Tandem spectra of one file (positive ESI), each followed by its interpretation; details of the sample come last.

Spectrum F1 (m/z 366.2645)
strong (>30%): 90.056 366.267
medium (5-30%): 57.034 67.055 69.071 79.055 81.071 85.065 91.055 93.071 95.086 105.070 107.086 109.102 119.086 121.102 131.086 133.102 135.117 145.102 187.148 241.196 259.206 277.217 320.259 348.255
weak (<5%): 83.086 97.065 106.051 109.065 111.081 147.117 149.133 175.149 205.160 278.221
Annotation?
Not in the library, but it fragments like FA 17:2 amide of alanine offset by +27.9949 = +CO. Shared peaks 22, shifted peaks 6. Ion C21H36NO4+, neutral C21H35NO4. The link is tentative. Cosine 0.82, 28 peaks. tR 22.0 min.

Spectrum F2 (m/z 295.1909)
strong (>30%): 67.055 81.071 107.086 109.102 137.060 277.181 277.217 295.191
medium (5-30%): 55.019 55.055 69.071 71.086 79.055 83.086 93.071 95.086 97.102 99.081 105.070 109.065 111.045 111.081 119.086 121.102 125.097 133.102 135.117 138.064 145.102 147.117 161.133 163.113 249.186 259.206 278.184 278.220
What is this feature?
Fragment formulas: 137.060 C8H9O2+, 107.086 C8H11+, 81.071 C6H9+. The ion is C17H27O4+. Confidence 0.99. tR 19.4 min.

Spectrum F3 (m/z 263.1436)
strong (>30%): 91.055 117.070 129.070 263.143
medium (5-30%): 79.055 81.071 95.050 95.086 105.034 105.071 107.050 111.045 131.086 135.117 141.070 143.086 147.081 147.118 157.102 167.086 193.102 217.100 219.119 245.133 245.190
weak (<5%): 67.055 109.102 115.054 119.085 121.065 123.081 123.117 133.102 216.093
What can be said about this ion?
Assigned ions: 131.086 C10H11+, 129.070 C10H9+, 117.070 C9H9+, 91.055 C7H7+. The ion is C19H19O+. Confidence 1.00. tR 22.1 min.

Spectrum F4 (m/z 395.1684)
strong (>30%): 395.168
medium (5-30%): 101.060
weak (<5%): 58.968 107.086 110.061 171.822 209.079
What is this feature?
The ion is C18H28NaO8+. Another ion of the same compound would help confirm this. Confidence 0.94. tR 19.6 min.

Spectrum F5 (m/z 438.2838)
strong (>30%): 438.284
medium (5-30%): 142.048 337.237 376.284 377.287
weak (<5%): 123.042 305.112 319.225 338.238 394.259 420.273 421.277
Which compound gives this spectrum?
Likely formula C22H41NO6 ([M+Na]+, ion C22H41NNaO6+). Confidence 0.98. tR 18.6 min.
Candidates for C22H41NO6 [M+Na]+, with the chance of each: CC(O)C(NC(=O)CCCCCCCC1OC1CCCCCCCCO)C(=O)O (in silico): 0.07; CC(O)C(NC(=O)CCCCCCCCCCCCCCCCC(=O)O)C(=O)O (in silico): 0.06; not listed: 0.87

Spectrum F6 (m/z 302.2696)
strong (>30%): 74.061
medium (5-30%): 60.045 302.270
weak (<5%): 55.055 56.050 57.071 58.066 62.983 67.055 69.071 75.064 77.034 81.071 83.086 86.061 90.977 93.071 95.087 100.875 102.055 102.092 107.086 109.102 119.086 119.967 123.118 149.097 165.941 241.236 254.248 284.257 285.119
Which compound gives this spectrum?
Main product ions: 95.087 C7H11+, 74.061 C3H8NO+, 60.045 C2H6NO+. The ion is C17H36NO3+. Confidence 1.00. tR 21.2 min.

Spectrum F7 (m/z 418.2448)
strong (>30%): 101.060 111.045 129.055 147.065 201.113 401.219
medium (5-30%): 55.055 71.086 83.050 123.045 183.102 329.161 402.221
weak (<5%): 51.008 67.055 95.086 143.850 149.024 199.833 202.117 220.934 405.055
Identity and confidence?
Peaks explained: 401.219 C20H33O8+, 201.113 C10H17O4+, 147.065 C6H11O4+, 129.055 C6H9O3+, 111.045 C6H7O2+, 101.060 C5H9O2+. The ion is C20H36NO8+. Confidence 1.00. tR 21.1 min.

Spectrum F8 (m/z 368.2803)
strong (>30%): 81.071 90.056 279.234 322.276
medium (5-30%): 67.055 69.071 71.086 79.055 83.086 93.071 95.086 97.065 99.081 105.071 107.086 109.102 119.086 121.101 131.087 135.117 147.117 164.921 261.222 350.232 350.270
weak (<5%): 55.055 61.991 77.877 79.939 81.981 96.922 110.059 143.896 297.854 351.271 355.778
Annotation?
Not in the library, but it fragments like FA 16:2 amide of alanine offset by +44.0262 = +C2H4O. 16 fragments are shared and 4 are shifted. That gives C21H37NO4 ([M+H]+). The scaffold is a hypothesis. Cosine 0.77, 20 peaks. tR 19.9 min.

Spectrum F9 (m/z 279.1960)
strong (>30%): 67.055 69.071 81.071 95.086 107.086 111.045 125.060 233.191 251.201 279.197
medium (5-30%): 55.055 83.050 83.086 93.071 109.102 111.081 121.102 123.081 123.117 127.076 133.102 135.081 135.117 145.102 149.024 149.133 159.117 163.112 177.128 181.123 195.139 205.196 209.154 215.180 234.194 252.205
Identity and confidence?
The ion is C17H27O3+. Confidence 0.96. tR 21.6 min.

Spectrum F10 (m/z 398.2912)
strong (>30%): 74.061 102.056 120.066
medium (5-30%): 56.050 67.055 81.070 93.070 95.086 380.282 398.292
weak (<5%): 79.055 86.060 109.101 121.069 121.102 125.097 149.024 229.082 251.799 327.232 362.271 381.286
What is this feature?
Assigned ions: 120.066 C4H10NO3+, 102.056 C4H8NO2+, 74.061 C3H8NO+. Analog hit: FA 15:1 amide of threonine | [M+H]+ | delta +56.0262 | +C3H4O. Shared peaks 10, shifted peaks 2. Ion C22H40NO5+, neutral C22H39NO5. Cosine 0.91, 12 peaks. tR 20.8 min.

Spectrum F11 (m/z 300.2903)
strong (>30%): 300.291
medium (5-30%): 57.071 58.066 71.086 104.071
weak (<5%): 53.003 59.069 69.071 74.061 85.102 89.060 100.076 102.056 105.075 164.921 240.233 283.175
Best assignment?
The ion is C18H38NO2+. Confidence 1.00. tR 22.1 min.
Candidates, with the chance of each: laurcetium, CCCCCCCCCCCC[N+](C)(C)CC(=O)OCC as [M]+: 0.06; carboxymethyl-dimethyl-tetradecylazanium, CCCCCCCCCCCCCC[N+](C)(C)CC(=O)O as [M+H]+: 0.04; not listed: 0.90

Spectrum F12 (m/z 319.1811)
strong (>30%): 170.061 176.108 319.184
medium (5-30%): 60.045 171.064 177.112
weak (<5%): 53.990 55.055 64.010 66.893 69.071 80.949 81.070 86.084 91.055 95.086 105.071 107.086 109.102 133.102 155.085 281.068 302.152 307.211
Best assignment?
Tentative composition C21H23N2O+. Confidence 0.51. tR 21.7 min.

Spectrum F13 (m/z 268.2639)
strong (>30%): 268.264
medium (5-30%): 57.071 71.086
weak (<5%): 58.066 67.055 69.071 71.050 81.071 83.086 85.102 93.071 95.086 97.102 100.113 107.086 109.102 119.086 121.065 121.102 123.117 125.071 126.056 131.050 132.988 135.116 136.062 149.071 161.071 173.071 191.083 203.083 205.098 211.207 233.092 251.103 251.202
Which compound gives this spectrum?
Peaks explained: 109.102 C8H13+, 95.086 C7H11+, 85.102 C6H13+, 71.086 C5H11+, 69.071 C5H9+, 57.071 C4H9+. The ion is C17H34NO+. Confidence 1.00. tR 21.5 min.

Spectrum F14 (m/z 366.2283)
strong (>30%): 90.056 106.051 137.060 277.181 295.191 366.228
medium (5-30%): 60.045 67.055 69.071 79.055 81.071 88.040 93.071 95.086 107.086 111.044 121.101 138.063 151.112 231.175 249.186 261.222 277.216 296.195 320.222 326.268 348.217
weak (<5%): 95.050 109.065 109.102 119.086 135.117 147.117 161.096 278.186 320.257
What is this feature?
Likely formula C20H31NO5 ([M+H]+, ion C20H32NO5+). Confidence 0.78. tR 21.1 min.

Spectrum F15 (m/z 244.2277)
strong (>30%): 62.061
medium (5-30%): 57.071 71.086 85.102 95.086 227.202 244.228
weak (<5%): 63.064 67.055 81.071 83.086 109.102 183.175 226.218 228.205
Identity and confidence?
N-lauroylethanolamine, CCCCCCCCCCCC(=O)NCCO or a close isomer (C14H29NO2, [M+H]+). Likely class: Organonitrogen compounds. Confidence 0.93. tR 21.7 min.
Candidates for C14H29NO2 [M+H]+, with the chance of each: N-lauroylethanolamine, CCCCCCCCCCCC(=O)NCCO: 0.93; not listed: 0.07

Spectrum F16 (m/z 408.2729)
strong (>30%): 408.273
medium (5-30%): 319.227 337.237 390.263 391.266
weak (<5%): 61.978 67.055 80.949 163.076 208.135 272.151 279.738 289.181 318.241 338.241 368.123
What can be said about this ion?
Main product ions: 390.263 C21H37NNaO4+, 337.237 C18H34NaO4+, 319.227 C18H32NaO3+, 67.055 C5H7+. Likely formula C21H39NO5 ([M+Na]+, ion C21H39NNaO5+). Confidence 0.93. tR 20.2 min.

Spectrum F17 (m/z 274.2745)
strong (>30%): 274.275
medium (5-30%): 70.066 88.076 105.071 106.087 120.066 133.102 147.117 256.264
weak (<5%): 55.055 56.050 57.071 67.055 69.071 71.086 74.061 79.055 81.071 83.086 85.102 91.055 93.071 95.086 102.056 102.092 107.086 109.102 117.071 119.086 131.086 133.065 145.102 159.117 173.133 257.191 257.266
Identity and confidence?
The ion is C16H36NO2+. Confidence 1.00. tR 19.4 min.

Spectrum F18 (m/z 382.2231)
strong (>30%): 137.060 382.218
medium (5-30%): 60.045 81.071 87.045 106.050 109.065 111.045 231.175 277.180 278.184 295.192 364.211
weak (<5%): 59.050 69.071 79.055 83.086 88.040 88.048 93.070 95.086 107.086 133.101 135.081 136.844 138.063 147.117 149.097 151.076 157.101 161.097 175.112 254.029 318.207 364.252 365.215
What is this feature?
The ion is C20H32NO6+. Confidence 0.99. tR 19.1 min.

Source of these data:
Organism: Cyrtopodium glutiniferum
MS platform: Q Exactive Plus
Preparation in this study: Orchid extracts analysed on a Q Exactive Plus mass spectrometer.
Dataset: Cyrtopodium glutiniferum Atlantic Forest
